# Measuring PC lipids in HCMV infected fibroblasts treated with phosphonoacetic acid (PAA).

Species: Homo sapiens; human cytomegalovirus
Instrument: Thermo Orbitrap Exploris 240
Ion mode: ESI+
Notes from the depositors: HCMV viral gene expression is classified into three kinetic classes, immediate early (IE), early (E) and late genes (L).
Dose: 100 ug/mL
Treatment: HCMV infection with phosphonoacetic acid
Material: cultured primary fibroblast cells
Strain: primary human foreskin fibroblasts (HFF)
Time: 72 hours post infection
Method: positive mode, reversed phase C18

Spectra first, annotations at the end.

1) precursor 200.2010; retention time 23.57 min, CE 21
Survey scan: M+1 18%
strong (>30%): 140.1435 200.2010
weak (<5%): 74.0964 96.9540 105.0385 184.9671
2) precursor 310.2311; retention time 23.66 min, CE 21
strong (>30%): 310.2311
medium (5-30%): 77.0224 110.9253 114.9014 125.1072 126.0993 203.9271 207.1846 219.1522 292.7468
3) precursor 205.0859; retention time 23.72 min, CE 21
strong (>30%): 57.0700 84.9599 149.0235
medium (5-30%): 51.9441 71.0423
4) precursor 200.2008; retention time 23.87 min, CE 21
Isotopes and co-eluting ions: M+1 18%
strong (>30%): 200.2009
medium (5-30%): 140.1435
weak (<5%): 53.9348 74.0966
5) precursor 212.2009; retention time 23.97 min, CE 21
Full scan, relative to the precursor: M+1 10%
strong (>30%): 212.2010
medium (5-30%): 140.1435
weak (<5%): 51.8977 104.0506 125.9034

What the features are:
1 (200.2010): Ion formula C12H26NO+; adduct and structure open.
Peaks:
  200.2010 precursor
  140.1435 C9H18N+ loss of C3H8O
  74.0964 C4H12N+
2 (310.2311): No confident match or formula.
3 (205.0859): Ion formula C12H13O3+; adduct and structure open.
Possible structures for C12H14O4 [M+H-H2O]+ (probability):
  0.30 Diethyl phthalate, CCOC(=O)c1ccccc1C(=O)OCC
  0.07 Monobutyl phthalate, CCCCOC(=O)c1ccccc1C(=O)O
  0.63 not listed
Peaks:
  149.0235 C8H5O3+ loss of C4H8
  57.0700 C4H9+
4 (200.2008): Ion formula C12H26NO+; adduct and structure open.
Peaks:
  200.2009 precursor
  140.1435 C9H18N+ loss of C3H8O
  74.0966 C4H12N+
5 (212.2009): Ion formula C13H26NO+; adduct and structure open.
Peaks:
  212.2010 precursor
  140.1435 C9H18N+ loss of C4H8O
